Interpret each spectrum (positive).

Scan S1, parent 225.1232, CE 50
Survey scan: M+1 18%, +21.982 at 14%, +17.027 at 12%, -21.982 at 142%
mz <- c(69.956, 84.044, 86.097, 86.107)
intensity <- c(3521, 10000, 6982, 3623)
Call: The ion is C11H17N2O3+. Likely class: Carboxylic acids and derivatives. RT 18.1 min.
Assigned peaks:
- 84.044 = C4H6NO+
- 86.097 = C5H12N+
Structure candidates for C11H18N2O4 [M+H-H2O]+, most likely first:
- Pyroglutamylleucine, CC(C)CC(NC(=O)C1CCC(=O)N1)C(=O)O 0.15
- none of these 0.85

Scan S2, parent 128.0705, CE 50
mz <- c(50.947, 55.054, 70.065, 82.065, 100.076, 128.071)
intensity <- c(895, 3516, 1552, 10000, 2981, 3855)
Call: The ion is C6H10NO2+. RT 18.1 min.
Assigned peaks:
- 55.054 = C4H7+ (C2H3NO2 lost)
- 70.065 = C4H8N+ (C2H2O2 lost)
- 82.065 = C5H8N+ (CH2O2 lost)
- 100.076 = C5H10NO+ (CO lost)
- 128.071 = C6H10NO2+ precursor
Structure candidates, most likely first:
- O=C(O)C1=NCCCC1 as [M+H]+ 0.31
- Isoguvacine, O=C(O)C1=CCNCC1 as [M+H]+ 0.07
- O=C(O)C1CCC(O)CN1 as [M+H-H2O]+ 0.04
- 4-Methylene-proline, C=C1CNC(C(=O)O)C1 as [M+H]+ 0.04
- none of these 0.54

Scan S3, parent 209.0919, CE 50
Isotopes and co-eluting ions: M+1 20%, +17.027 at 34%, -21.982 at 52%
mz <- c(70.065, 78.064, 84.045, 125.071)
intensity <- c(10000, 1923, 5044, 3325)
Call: The ion is C10H13N2O3+. Likely class: Carboxylic acids and derivatives. RT 18.0 min.
Assigned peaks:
- 70.065 = C4H8N+
- 84.045 = C4H6NO+
- 125.071 = C6H9N2O+ (C4H4O2 lost)

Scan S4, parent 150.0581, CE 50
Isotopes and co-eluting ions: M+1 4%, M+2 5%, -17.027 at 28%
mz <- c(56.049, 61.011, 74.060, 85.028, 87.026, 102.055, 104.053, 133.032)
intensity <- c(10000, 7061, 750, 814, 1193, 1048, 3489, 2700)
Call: C5H11NO2S, seen as [M+H]+. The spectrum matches Methionine, CSCCC(N)C(=O)O (MSI level 2). Regioisomers cannot be ruled out by MS2. (Organic acids and derivatives > Carboxylic acids and derivatives). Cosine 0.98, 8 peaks. RT 18.1 min.
Assigned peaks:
- 56.049 = C3H6N+ (C2H6O2S lost)
- 61.011 = C2H5S+ (C3H7NO2 lost)
- 74.060 = C3H8NO+ (C2H4OS lost)
- 85.028 = C4H5O2+ (CH7NS lost)
- 87.026 = C4H7S+ (CH5NO2 lost)
- 102.055 = C4H8NO2+ (CH4S lost)
- 104.053 = C4H10NS+ (CH2O2 lost)
- 133.032 = C5H9O2S+ (NH3 lost)

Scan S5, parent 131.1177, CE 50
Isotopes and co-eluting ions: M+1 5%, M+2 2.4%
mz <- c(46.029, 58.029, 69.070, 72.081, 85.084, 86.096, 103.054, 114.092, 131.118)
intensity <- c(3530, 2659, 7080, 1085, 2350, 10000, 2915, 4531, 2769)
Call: Ion C6H15N2O+, likely [M+H]+ of C6H14N2O; structure open. Likely class: Carboxylic acids and derivatives. RT 18.1 min.
Assigned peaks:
- 46.029 = CH4NO+ (C5H11N lost)
- 58.029 = C2H4NO+ (C4H11N lost)
- 69.070 = C5H9+ (CH6N2O lost)
- 72.081 = C4H10N+ (C2H5NO lost)
- 86.096 = C5H12N+ (CH3NO lost)
- 114.092 = C6H12NO+ (NH3 lost)
- 131.118 = C6H15N2O+ precursor
Structure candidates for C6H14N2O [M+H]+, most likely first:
- N-(5-aminopentyl)formamide, NCCCCCNC=O 0.45
- none of these 0.55

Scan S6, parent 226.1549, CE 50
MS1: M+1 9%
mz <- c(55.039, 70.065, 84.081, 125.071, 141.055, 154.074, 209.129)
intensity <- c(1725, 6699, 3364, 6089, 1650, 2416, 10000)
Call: Ion C11H20N3O2+, likely [M+H]+ of C11H19N3O2; structure open. Likely class: Carboxylic acids and derivatives. RT 18.1 min.
Assigned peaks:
- 70.065 = C4H8N+
- 84.081 = C5H10N+
- 125.071 = C6H9N2O+
- 154.074 = C7H10N2O2+•
- 209.129 = C11H17N2O2+ (NH3 lost)
Structure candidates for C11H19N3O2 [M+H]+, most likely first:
- NCCCCC1NC(=O)C2CCCN2C1=O 0.30
- none of these 0.70

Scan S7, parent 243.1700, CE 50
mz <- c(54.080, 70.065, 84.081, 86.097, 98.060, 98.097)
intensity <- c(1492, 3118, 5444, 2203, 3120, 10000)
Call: The ion is C12H23N2O3+. RT 18.1 min.
Assigned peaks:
- 70.065 = C4H8N+
- 84.081 = C5H10N+
- 86.097 = C5H12N+
- 98.060 = C5H8NO+
- 98.097 = C6H12N+

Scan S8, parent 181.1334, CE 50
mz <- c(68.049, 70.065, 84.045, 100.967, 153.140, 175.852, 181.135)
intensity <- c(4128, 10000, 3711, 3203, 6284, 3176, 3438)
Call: The ion is C10H17N2O+. RT 18.1 min.
Assigned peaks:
- 68.049 = C4H6N+
- 70.065 = C4H8N+
- 84.045 = C4H6NO+ (C6H11N lost)
- 181.135 = C10H17N2O+ precursor

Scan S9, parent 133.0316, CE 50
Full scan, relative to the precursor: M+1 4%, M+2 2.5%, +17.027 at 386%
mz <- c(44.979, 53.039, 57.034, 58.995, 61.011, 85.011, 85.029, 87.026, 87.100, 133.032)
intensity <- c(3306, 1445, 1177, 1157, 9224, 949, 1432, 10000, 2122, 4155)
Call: The ion is C5H9O2S+. RT 18.1 min.
Assigned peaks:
- 44.979 = CHS+ (C4H8O2 lost)
- 53.039 = C4H5+ (CH4O2S lost)
- 57.034 = C3H5O+ (C2H4OS lost)
- 58.995 = C2H3S+ (C3H6O2 lost)
- 61.011 = C2H5S+ (C3H4O2 lost)
- 85.011 = C4H5S+ (CH4O2 lost)
- 85.029 = C4H5O2+ (CH4S lost)
- 87.026 = C4H7S+ (CH2O2 lost)
- 133.032 = C5H9O2S+ precursor

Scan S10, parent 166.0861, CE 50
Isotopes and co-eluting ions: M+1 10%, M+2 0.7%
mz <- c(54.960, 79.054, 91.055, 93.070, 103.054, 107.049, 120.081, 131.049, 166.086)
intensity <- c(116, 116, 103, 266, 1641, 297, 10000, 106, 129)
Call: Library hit: Phenylalanine; C9H11NO2; [M+H]+; NC(Cc1ccccc1)C(=O)O. (Organic acids and derivatives > Carboxylic acids and derivatives). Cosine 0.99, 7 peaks. RT 18.1 min.
Assigned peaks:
- 79.054 = C6H7+ (C3H5NO2 lost)
- 91.055 = C7H7+ (C2H5NO2 lost)
- 93.070 = C7H9+ (C2H3NO2 lost)
- 103.054 = C8H7+ (CH5NO2 lost)
- 107.049 = C7H7O+ (C2H5NO lost)
- 120.081 = C8H10N+ (CH2O2 lost)
- 131.049 = C9H7O+ (H2O + NH3 lost)
- 166.086 = C9H12NO2+ precursor

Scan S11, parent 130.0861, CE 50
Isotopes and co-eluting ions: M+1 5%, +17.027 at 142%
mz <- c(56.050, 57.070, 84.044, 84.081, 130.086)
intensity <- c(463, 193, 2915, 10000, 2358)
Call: Ion C6H12NO2+, likely [M+H]+ of C6H11NO2; structure open. Likely class: Carboxylic acids and derivatives. RT 18.1 min.
Assigned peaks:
- 56.050 = C3H6N+ (C3H6O2 lost)
- 84.044 = C4H6NO+ (C2H6O lost)
- 84.081 = C5H10N+ (CH2O2 lost)
- 130.086 = C6H12NO2+ precursor
Structure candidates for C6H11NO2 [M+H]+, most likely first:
- Pipecolic acid, O=C(O)C1CCCCN1 0.35
- none of these 0.65

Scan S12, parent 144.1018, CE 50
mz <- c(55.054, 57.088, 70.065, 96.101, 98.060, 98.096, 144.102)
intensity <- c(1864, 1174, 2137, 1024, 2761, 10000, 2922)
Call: The ion is C7H14NO2+. RT 18.1 min.
Assigned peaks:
- 55.054 = C4H7+ (C3H7NO2 lost)
- 70.065 = C4H8N+ (C3H6O2 lost)
- 98.060 = C5H8NO+ (C2H6O lost)
- 98.096 = C6H12N+ (CH2O2 lost)
- 144.102 = C7H14NO2+ precursor

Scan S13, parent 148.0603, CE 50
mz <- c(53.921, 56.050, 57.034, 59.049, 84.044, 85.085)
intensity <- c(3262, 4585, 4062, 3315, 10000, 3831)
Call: Ion C5H10NO4+, likely [M+H]+ of C5H9NO4; structure open. Likely class: Carboxylic acids and derivatives. RT 18.1 min.
Assigned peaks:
- 56.050 = C3H6N+ (C2H4O4 lost)
- 57.034 = C3H5O+ (C2H5NO3 lost)
- 59.049 = C3H7O+ (C2H3NO3 lost)
- 84.044 = C4H6NO+ (CH2O2 + H2O lost)
Structure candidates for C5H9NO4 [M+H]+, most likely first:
- glutamic acid, NC(CCC(=O)O)C(=O)O 0.35
- 4-Hydroxyglutamate semialdehyde, NC(CC(O)C=O)C(=O)O 0.03
- none of these 0.62

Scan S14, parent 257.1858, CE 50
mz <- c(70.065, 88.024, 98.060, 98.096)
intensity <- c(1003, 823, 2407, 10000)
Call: The ion is C13H25N2O3+. RT 18.1 min.
Assigned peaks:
- 70.065 = C4H8N+
- 98.060 = C5H8NO+
- 98.096 = C6H12N+

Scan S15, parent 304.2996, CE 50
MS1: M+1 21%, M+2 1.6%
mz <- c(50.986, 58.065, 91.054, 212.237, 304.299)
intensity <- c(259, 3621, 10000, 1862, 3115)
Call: [M]+ of C21H38N: Benzododecinium, CCCCCCCCCCCC[N+](C)(C)Cc1ccccc1, or an isomer much like it. Likely class: Benzene and substituted derivatives. RT 18.1 min.
Assigned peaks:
- 58.065 = C3H8N+
- 91.054 = C7H7+
- 212.237 = C14H30N+ (C7H8 lost)
- 304.299 = C21H38N+ precursor
Structure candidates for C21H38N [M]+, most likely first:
- Benzododecinium, CCCCCCCCCCCC[N+](C)(C)Cc1ccccc1 0.97
- none of these 0.03

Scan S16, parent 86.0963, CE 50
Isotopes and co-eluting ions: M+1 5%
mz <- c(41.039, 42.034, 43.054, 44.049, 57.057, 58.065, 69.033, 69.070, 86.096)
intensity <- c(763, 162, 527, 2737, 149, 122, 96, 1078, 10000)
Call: The ion is C5H12N+. RT 18.1 min.
Assigned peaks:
- 41.039 = C3H5+ (C2H7N lost)
- 42.034 = C2H4N+ (C3H8 lost)
- 43.054 = C3H7+ (C2H5N lost)
- 44.049 = C2H6N+ (C3H6 lost)
- 58.065 = C3H8N+ (C2H4 lost)
- 69.070 = C5H9+ (NH3 lost)
- 86.096 = C5H12N+ precursor

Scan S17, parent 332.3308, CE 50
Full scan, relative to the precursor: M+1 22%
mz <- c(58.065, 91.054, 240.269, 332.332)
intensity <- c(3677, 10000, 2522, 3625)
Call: [M]+ of C23H42N: Benzyl-dimethyl-tetradecylammonium, CCCCCCCCCCCCCC[N+](C)(C)Cc1ccccc1, or an isomer much like it. Likely class: Benzene and substituted derivatives. RT 18.1 min.
Assigned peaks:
- 58.065 = C3H8N+
- 91.054 = C7H7+
- 240.269 = C16H34N+ (C7H8 lost)
- 332.332 = C23H42N+ precursor
Structure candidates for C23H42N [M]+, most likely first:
- Benzyl-dimethyl-tetradecylammonium, CCCCCCCCCCCCCC[N+](C)(C)Cc1ccccc1 0.97
- none of these 0.03

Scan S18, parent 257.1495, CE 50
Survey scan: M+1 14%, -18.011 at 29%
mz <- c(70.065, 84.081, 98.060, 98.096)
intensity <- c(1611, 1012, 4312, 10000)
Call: The ion is C12H21N2O4+. RT 18.1 min.
Assigned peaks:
- 70.065 = C4H8N+
- 84.081 = C5H10N+
- 98.060 = C5H8NO+
- 98.096 = C6H12N+

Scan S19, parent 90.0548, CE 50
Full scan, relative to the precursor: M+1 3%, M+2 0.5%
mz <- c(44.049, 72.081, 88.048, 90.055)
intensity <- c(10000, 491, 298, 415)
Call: The ion is C3H8NO2+. RT 18.1 min.
Assigned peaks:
- 44.049 = C2H6N+ (CH2O2 lost)
Structure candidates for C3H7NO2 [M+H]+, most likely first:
- Alanine, CC(N)C(=O)O 0.09
- Sarcosine, CNCC(=O)O 0.04
- beta-Alanine, NCCC(=O)O 0.03
- none of these 0.84

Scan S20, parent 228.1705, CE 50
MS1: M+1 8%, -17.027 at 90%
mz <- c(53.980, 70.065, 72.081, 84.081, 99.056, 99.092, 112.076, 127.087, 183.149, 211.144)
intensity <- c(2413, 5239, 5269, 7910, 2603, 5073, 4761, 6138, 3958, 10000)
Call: The ion is C11H22N3O2+. RT 18.1 min.
Assigned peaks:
- 70.065 = C4H8N+
- 72.081 = C4H10N+
- 84.081 = C5H10N+
- 99.056 = C4H7N2O+
- 99.092 = C5H11N2+
- 112.076 = C6H10NO+
- 127.087 = C6H11N2O+
- 183.149 = C10H19N2O+ (CH3NO lost)
- 211.144 = C11H19N2O2+ (NH3 lost)

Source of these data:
Mass spectrometer: Thermo Orbitrap Exploris 240
Run type: pooled QC
Sample: material: Bacterial cells
Data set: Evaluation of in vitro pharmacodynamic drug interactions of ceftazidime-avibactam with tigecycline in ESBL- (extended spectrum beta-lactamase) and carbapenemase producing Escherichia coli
